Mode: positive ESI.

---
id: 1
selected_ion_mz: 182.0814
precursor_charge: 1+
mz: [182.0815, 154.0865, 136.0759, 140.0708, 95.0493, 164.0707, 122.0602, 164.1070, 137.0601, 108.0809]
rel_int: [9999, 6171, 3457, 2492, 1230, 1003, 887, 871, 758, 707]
ann: ["C9H12NO3+ (precursor)", "C8H12NO2+ loss of CO", "C8H10NO+ loss of CH2O2", "C7H10NO2+ loss of C2H2O", "C6H7O+ loss of C3H5NO2", "C9H10NO2+ loss of H2O", "C7H8NO+ loss of C2H4O2", null, "C8H9O2+ loss of CH3NO", "C7H10N+ loss of C2H2O3"]
-> Composition C9H12NO3+; not identified further. Estimated probability 0.99. RT 3.0 min.

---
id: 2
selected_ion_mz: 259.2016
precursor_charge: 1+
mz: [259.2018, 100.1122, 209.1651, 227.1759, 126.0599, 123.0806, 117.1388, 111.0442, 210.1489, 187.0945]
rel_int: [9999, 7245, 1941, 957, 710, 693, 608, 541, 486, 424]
ann: ["C13H27N2O3+ (precursor)", "C6H14N+", "C12H21N2O+ loss of CH6O2", "C12H23N2O2+ loss of CH4O", null, "C8H11O+", "C6H17N2+", "C6H7O2+", "C12H20NO2+ loss of CH7NO", null]
-> Ion C13H27N2O3+, likely [M+H]+ of C13H26N2O3; structure open. Estimated probability 0.97. RT 3.1 min.
Chance of each structure for C13H26N2O3 [M+H]+: 45% methyl 6-(6-aminohexylamino)-6-oxohexanoate, COC(=O)CCCCC(=O)NCCCCCCN | 18% 7-(6-aminohexylamino)-7-oxoheptanoic acid, NCCCCCCNC(=O)CCCCCC(=O)O | 37% not listed

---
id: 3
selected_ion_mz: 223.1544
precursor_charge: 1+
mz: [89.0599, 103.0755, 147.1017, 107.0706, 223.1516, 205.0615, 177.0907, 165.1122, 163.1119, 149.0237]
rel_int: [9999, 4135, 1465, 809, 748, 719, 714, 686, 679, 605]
ann: ["C4H9O2+", "C5H11O2+", "C7H15O3+ loss of C3H8O2", "C4H11O3+", null, null, null, "C7H17O4+ loss of C3H6O", null, null]
-> Ion C10H23O5+, likely [M+H]+ of C10H22O5; structure open. Estimated probability 0.98. RT 3.1 min.
Chance of each structure for C10H22O5 [M+H]+: 16% CC(O)COC(C)COCCOCCO (in silico) | 8% 2-[2-[2-(2-hydroxyethoxy)ethoxy]propoxy]propan-1-ol, CC(CO)OCC(C)OCCOCCO | 3% CC(CO)OC(C)COCCOCCO (in silico) | 73% not listed

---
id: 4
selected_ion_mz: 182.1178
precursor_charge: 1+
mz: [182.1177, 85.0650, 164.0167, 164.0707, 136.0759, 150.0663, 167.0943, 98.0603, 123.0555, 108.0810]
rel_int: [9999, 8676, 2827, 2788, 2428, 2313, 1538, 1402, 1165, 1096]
ann: ["C10H16NO2+ (precursor)", "C5H9O+ loss of C5H7NO", null, null, "C8H10NO+ loss of C2H6O", null, "C9H13NO2+•", "C5H8NO+ loss of C5H8O", null, "C7H10N+ loss of C3H6O2"]
-> Composition C10H16NO2+; not identified further. Estimated probability 0.99. RT 3.2 min.

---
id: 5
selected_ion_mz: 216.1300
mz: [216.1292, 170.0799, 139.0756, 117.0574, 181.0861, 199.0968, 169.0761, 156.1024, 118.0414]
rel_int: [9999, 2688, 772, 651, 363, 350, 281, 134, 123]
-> No confident match or formula. RT 3.3 min.

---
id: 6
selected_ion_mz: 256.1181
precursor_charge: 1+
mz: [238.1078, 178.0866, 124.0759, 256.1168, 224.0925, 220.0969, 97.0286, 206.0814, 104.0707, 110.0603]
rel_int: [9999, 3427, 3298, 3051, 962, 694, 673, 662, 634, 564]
ann: ["C12H16NO4+ loss of H2O", "C10H12NO2+ loss of C2H6O3", "C7H10NO+", "C12H18NO5+ (precursor)", "C11H14NO4+ loss of CH4O", "C12H14NO3+ loss of 2 H2O", "C5H5O2+", "C11H12NO3+ loss of CH6O2", "C4H10NO2+", "C6H8NO+"]
-> Ion C12H18NO5+, likely [M+H]+ of C12H17NO5; structure open. Estimated probability 0.74. RT 3.3 min.
Chance of each structure for C12H17NO5 [M+H]+: 23% Rubrobramide, CC(C)CC12NC(=O)C3(O)C(=O)CC(C)(OC13)O2 | 4% CCC(C)C12NC(=O)C3(O)C(=O)CC(C)(OC31)O2 | 4% COC(=O)CCC1C(=O)NC2(C)OC(=O)CC12C | 69% not listed

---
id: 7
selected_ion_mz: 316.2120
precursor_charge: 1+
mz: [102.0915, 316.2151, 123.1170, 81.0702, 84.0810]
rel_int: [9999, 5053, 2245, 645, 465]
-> Not annotated. RT 3.3 min.

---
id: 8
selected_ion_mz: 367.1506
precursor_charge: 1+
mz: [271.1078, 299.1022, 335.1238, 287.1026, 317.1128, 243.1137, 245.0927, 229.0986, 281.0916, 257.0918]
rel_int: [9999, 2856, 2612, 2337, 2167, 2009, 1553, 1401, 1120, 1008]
ann: ["C15H15N2O3+ loss of C2H8O4", "C16H15N2O4+ loss of CH8O3", "C16H19N2O6+ loss of CH4O", "C15H15N2O4+ loss of C2H8O3", "C16H17N2O5+ loss of CH6O2", "C14H15N2O2+", "C13H13N2O3+", null, "C16H13N2O3+ loss of CH10O4", "C14H13N2O3+"]
-> Ion C17H23N2O7+, likely [M+H]+ of C17H22N2O7; structure open. Estimated probability 0.97. RT 3.4 min.

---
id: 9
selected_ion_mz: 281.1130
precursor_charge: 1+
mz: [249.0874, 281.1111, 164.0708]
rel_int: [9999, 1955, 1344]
ann: ["C12H13N2O4+ loss of CH4O", "C13H17N2O5+ (precursor)", "C9H10NO2+"]
-> Ion C13H17N2O5+, likely [M+H]+ of C13H16N2O5; structure open. Estimated probability 0.82. RT 3.4 min.

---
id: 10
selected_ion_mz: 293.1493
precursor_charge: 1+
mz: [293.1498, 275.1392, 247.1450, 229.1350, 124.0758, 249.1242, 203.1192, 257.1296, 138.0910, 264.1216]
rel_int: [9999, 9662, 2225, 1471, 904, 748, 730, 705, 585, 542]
ann: ["C15H21N2O4+ (precursor)", "C15H19N2O3+ loss of H2O", "C14H19N2O2+ loss of CH2O2", null, "C7H10NO+", "C13H17N2O3+ loss of C2H4O", null, "C15H17N2O2+ loss of 2 H2O", "C8H12NO+", null]
-> Composition C15H21N2O4+; not identified further. Estimated probability 1.00. RT 3.4 min.

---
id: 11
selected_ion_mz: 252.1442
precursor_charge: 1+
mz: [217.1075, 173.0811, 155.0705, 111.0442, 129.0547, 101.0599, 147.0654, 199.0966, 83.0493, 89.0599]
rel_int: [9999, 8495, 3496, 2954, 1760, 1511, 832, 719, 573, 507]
ann: ["C10H17O5+ loss of H2O + NH3", "C8H13O4+ loss of C2H9NO2", "C8H11O3+ loss of C2H11NO3", "C6H7O2+", "C6H9O3+", "C5H9O2+", "C6H11O4+", "C10H15O4+ loss of 2 H2O + NH3", "C5H7O+", "C4H9O2+"]
-> Composition C10H22NO6+; not identified further. Estimated probability 1.00. RT 3.4 min.

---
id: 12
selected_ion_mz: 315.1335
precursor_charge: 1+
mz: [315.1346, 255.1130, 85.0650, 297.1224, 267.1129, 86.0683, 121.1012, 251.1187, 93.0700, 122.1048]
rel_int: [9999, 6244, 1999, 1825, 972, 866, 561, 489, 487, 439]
ann: ["C17H19N2O4+ (precursor)", "C15H15N2O2+ loss of C2H4O2", "C5H9O+", "C17H17N2O3+ loss of H2O", "C16H15N2O2+ loss of CH4O2", null, "C9H13+", "C16H15N2O+ loss of CH2O2 + H2O", "C7H9+", null]
-> Ion C17H19N2O4+, likely [M+H]+ of C17H18N2O4; structure open. Estimated probability 0.85. RT 3.5 min.
Chance of each structure for C17H18N2O4 [M+H]+: 30% DMCM, CCc1c(C(=O)OC)ncc2[nH]c3cc(OC)c(OC)cc3c12 | 8% C=CC1=C(C)C(=O)NC1=Cc1[nH]c(C=O)c(CCC(=O)O)c1C | 6% C=CC1=C(C)C(=Cc2[nH]c(C=O)c(CCC(=O)O)c2C)NC1=O | 56% not listed

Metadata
Sample origin: Pseudo-nitzschia galaxiae
Acquired on: Q-Exactive
Preparation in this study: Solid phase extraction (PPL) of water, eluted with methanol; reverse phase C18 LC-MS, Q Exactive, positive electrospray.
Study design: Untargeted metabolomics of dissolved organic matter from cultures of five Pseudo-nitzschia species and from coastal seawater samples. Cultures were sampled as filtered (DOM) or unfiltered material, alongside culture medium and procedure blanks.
Extract: filtered (DOM)
Material: culture dissolved organic matter
Dataset: Pseudonitzschia Metabolomes
